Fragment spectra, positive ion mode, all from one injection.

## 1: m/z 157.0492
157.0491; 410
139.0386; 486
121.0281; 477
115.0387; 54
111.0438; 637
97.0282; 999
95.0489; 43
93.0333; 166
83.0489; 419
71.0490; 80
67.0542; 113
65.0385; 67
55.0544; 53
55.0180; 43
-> Ion formula C7H9O4+; adduct and structure open. Elutes at 0.5 min.
Fragment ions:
  55.0180 C3H3O+
  55.0544 C4H7+
  65.0385 C5H5+ (loss of C2H4O4)
  67.0542 C5H7+ (loss of C2H2O4)
  71.0490 C4H7O+ (loss of C3H2O3)
  83.0489 C5H7O+ (loss of C2H2O3)
  93.0333 C6H5O+ (loss of CH2O2 + H2O)
  95.0489 C6H7O+ (loss of CH2O3)
  97.0282 C5H5O2+ (loss of C2H4O2)
  111.0438 C6H7O2+ (loss of CH2O2)
  115.0387 C5H7O3+ (loss of C2H2O)
  121.0281 C7H5O2+ (loss of 2 H2O)
  139.0386 C7H7O3+ (loss of H2O)
  157.0491 C7H9O4+ precursor

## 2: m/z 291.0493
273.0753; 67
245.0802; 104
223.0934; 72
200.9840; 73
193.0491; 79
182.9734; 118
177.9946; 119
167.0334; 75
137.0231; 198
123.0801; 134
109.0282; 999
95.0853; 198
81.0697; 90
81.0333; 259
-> Ion formula C14H11O7+; adduct and structure open. Elutes at 0.7 min.
Fragment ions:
  81.0333 C5H5O+
  109.0282 C6H5O2+
  137.0231 C7H5O3+
  167.0334 C8H7O4+
  193.0491 C10H9O4+ (loss of C4H2O3)

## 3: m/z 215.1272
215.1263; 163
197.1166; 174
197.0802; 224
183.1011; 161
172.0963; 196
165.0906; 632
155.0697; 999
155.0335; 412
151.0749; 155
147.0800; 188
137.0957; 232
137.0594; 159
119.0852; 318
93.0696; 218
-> Likely formula C11H18O4 ([M+H]+, ion C11H19O4+). Elutes at 1.3 min.
Fragment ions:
  93.0696 C7H9+
  119.0852 C9H11+ (loss of C2H8O4)
  137.0594 C8H9O2+ (loss of C3H10O2)
  137.0957 C9H13O+ (loss of C2H6O3)
  147.0800 C10H11O+ (loss of CH8O3)
  151.0749 C9H11O2+ (loss of C2H8O2)
  155.0697 C8H11O3+ (loss of C3H8O)
  165.0906 C10H13O2+ (loss of CH6O2)
  183.1011 C10H15O3+ (loss of CH4O)
  197.1166 C11H17O3+ (loss of H2O)
  215.1263 C11H19O4+ precursor

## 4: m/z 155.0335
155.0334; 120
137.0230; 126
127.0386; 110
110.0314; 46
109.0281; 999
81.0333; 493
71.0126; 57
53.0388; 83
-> Ion formula C7H7O4+; adduct and structure open. Elutes at 1.0 min.
Fragment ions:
  53.0388 C4H5+
  71.0126 C3H3O2+ (loss of C4H4O2)
  81.0333 C5H5O+ (loss of C2H2O3)
  109.0281 C6H5O2+ (loss of CH2O2)
  127.0386 C6H7O3+ (loss of CO)
  137.0230 C7H5O3+ (loss of H2O)
  155.0334 C7H7O4+ precursor

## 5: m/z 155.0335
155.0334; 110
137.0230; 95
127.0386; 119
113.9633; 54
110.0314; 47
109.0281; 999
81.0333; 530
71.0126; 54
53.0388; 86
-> Ion formula C7H7O4+; adduct and structure open. Elutes at 0.6 min.
Fragment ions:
  53.0388 C4H5+
  71.0126 C3H3O2+ (loss of C4H4O2)
  81.0333 C5H5O+ (loss of C2H2O3)
  109.0281 C6H5O2+ (loss of CH2O2)
  127.0386 C6H7O3+ (loss of CO)
  137.0230 C7H5O3+ (loss of H2O)
  155.0334 C7H7O4+ precursor

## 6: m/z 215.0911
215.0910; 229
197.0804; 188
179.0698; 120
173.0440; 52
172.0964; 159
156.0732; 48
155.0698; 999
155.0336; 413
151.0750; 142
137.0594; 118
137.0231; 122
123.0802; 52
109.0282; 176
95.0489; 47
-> Likely formula C10H14O5 ([M+H]+, ion C10H15O5+). Elutes at 0.8 min.
Fragment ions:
  95.0489 C6H7O+
  109.0282 C6H5O2+
  123.0802 C8H11O+ (loss of C2H4O4)
  137.0231 C7H5O3+ (loss of C3H10O2)
  137.0594 C8H9O2+ (loss of C2H6O3)
  151.0750 C9H11O2+ (loss of CH2O2 + H2O)
  155.0336 C7H7O4+ (loss of C3H8O)
  155.0698 C8H11O3+ (loss of C2H4O2)
  173.0440 C7H9O5+ (loss of C3H6)
  179.0698 C10H11O3+ (loss of 2 H2O)
  197.0804 C10H13O4+ (loss of H2O)
  215.0910 C10H15O5+ precursor

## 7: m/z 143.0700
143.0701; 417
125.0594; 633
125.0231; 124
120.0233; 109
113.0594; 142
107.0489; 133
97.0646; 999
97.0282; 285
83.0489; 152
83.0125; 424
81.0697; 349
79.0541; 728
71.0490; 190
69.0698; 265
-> Likely formula C7H10O3 ([M+H]+, ion C7H11O3+). Elutes at 0.8 min.
Fragment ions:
  69.0698 C5H9+ (loss of C2H2O3)
  71.0490 C4H7O+ (loss of C3H4O2)
  79.0541 C6H7+ (loss of CH2O2 + H2O)
  81.0697 C6H9+ (loss of CH2O3)
  83.0125 C4H3O2+ (loss of C3H8O)
  83.0489 C5H7O+ (loss of C2H4O2)
  97.0282 C5H5O2+ (loss of C2H6O)
  97.0646 C6H9O+ (loss of CH2O2)
  107.0489 C7H7O+ (loss of 2 H2O)
  113.0594 C6H9O2+ (loss of CH2O)
  125.0594 C7H9O2+ (loss of H2O)
  143.0701 C7H11O3+ precursor

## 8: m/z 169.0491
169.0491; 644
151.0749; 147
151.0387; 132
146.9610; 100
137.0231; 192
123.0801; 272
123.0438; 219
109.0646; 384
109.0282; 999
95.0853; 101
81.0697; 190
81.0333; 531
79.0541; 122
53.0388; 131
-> Ion formula C8H9O4+; adduct and structure open. Elutes at 1.3 min.
Fragment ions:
  53.0388 C4H5+
  79.0541 C6H7+ (loss of C2H2O4)
  81.0333 C5H5O+ (loss of C3H4O3)
  81.0697 C6H9+ (loss of C2O4)
  109.0282 C6H5O2+ (loss of C2H4O2)
  123.0438 C7H7O2+ (loss of CH2O2)
  137.0231 C7H5O3+ (loss of CH4O)
  151.0387 C8H7O3+ (loss of H2O)
  169.0491 C8H9O4+ precursor

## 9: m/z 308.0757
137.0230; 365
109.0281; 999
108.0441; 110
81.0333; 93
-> Ion formula C14H14NO7+; adduct and structure open. Elutes at 0.7 min.
Fragment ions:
  81.0333 C5H5O+
  108.0441 C6H6NO+
  109.0281 C6H5O2+
  137.0230 C7H5O3+

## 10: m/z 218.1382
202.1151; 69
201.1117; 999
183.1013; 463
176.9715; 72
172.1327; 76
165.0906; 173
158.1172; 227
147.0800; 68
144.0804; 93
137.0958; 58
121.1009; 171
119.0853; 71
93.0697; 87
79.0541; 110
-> Ion formula C10H20NO4+; adduct and structure open. Elutes at 1.4 min.
Fragment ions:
  79.0541 C6H7+
  93.0697 C7H9+
  119.0853 C9H11+ (loss of CH9NO4)
  137.0958 C9H13O+ (loss of CH7NO3)
  147.0800 C10H11O+ (loss of H9NO3)
  158.1172 C8H16NO2+ (loss of C2H4O2)
  165.0906 C10H13O2+ (loss of 2 H2O + NH3)
  172.1327 C9H18NO2+ (loss of CH2O2)
  183.1013 C10H15O3+ (loss of H2O + NH3)
  201.1117 C10H17O4+ (loss of NH3)

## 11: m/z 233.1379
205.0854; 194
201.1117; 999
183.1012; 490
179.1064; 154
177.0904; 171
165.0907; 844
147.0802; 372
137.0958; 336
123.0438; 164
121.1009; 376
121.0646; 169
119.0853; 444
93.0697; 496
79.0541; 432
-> Likely formula C11H20O5 ([M+H]+, ion C11H21O5+). Elutes at 1.4 min.
Fragment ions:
  79.0541 C6H7+
  93.0697 C7H9+
  119.0853 C9H11+
  121.0646 C8H9O+
  123.0438 C7H7O2+
  137.0958 C9H13O+ (loss of C2H8O4)
  147.0802 C10H11O+ (loss of CH10O4)
  165.0907 C10H13O2+ (loss of CH8O3)
  179.1064 C11H15O2+ (loss of 3 H2O)
  183.1012 C10H15O3+ (loss of CH6O2)
  201.1117 C10H17O4+ (loss of CH4O)

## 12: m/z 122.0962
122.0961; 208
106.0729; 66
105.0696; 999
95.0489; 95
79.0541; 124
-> Ion formula C8H12N+; adduct and structure open. Class: Benzene and substituted derivatives. Elutes at 0.7 min.
Fragment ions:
  79.0541 C6H7+ (loss of C2H5N)
  105.0696 C8H9+ (loss of NH3)
  122.0961 C8H12N+ precursor

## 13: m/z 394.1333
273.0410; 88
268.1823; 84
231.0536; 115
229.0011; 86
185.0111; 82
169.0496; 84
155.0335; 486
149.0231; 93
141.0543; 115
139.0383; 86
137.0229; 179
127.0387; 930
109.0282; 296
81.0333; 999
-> Likely formula C15H20O11 ([M+NH4]+, ion C15H24NO11+). Elutes at 0.6 min.
Fragment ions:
  81.0333 C5H5O+
  109.0282 C6H5O2+
  127.0387 C6H7O3+
  137.0229 C7H5O3+
  139.0383 C7H7O3+
  141.0543 C7H9O3+
  149.0231 C8H5O3+
  155.0335 C7H7O4+
  169.0496 C8H9O4+

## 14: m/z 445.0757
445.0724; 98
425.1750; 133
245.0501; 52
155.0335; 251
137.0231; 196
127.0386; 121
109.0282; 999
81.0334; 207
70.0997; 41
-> The ion is best explained as C21H17O11+. Elutes at 0.7 min.
Fragment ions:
  81.0334 C5H5O+
  109.0282 C6H5O2+
  127.0386 C6H7O3+
  137.0231 C7H5O3+
  155.0335 C7H7O4+
  445.0724 C21H17O11+ precursor

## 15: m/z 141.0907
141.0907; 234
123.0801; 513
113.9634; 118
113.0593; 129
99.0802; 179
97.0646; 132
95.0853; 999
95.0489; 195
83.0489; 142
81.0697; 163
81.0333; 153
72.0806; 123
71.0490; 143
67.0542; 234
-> Ion formula C8H13O2+; adduct and structure open. Elutes at 1.1 min.
Fragment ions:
  67.0542 C5H7+ (loss of C3H6O2)
  71.0490 C4H7O+ (loss of C4H6O)
  81.0333 C5H5O+ (loss of C3H8O)
  81.0697 C6H9+ (loss of C2H4O2)
  83.0489 C5H7O+ (loss of C3H6O)
  95.0489 C6H7O+ (loss of C2H6O)
  95.0853 C7H11+ (loss of CH2O2)
  97.0646 C6H9O+ (loss of C2H4O)
  99.0802 C6H11O+ (loss of C2H2O)
  113.0593 C6H9O2+ (loss of C2H4)
  123.0801 C8H11O+ (loss of H2O)
  141.0907 C8H13O2+ precursor

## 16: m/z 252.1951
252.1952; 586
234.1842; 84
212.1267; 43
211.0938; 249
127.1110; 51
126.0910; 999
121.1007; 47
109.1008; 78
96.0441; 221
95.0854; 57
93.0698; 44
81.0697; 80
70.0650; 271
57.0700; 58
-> Ion formula C15H26NO2+; adduct and structure open. Elutes at 1.4 min.
Fragment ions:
  57.0700 C4H9+
  70.0650 C4H8N+
  81.0697 C6H9+
  93.0698 C7H9+
  95.0854 C7H11+
  96.0441 C5H6NO+
  109.1008 C8H13+
  126.0910 C7H12NO+
  127.1110 C8H15O+
  234.1842 C15H24NO+ (loss of H2O)
  252.1952 C15H26NO2+ precursor

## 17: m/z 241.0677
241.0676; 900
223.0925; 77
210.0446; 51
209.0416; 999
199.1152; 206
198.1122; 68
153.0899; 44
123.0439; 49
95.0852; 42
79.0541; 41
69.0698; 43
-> Likely formula C9H14O6 ([M+Na]+, ion C9H14NaO6+). Elutes at 0.9 min.
Fragment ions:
  69.0698 C5H9+
  79.0541 C6H7+
  95.0852 C7H11+
  123.0439 C7H7O2+
  209.0416 C8H10NaO5+ (loss of CH4O)
  241.0676 C9H14NaO6+ precursor

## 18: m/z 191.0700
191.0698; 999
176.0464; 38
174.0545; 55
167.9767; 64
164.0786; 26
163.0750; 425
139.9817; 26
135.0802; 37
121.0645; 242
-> Ion formula C11H11O3+; adduct and structure open. Elutes at 1.2 min.
Fragment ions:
  121.0645 C8H9O+ (loss of C3H2O2)
  135.0802 C9H11O+ (loss of C2O2)
  163.0750 C10H11O2+ (loss of CO)
  191.0698 C11H11O3+ precursor

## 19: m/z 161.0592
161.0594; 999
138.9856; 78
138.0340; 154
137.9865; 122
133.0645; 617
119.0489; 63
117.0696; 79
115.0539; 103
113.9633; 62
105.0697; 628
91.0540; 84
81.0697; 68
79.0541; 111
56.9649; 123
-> Ion formula C10H9O2+; adduct and structure open. Elutes at 0.8 min.
Fragment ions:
  79.0541 C6H7+ (loss of C4H2O2)
  91.0540 C7H7+ (loss of C3H2O2)
  105.0697 C8H9+ (loss of C2O2)
  115.0539 C9H7+ (loss of CH2O2)
  117.0696 C9H9+ (loss of CO2)
  119.0489 C8H7O+ (loss of C2H2O)
  133.0645 C9H9O+ (loss of CO)
  161.0594 C10H9O2+ precursor

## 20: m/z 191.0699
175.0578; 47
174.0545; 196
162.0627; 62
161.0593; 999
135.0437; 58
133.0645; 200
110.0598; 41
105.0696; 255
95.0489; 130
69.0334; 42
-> Ion formula C11H11O3+; adduct and structure open. Possibly formed in the source. Elutes at 0.5 min.
Fragment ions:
  69.0334 C4H5O+
  95.0489 C6H7O+ (loss of C5H4O2)
  105.0696 C8H9+ (loss of C3H2O3)
  133.0645 C9H9O+ (loss of C2H2O2)
  135.0437 C8H7O2+ (loss of C3H4O)
  161.0593 C10H9O2+ (loss of CH2O)

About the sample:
Organism or sample type: Alternaria
MS platform: Q Exactive
Time: 3 weeks
Material: fungal culture extract
Extract: ethyl acetate
Method: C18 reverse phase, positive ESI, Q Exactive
Study: Chemical and Genetic Fungal Diversity
Repository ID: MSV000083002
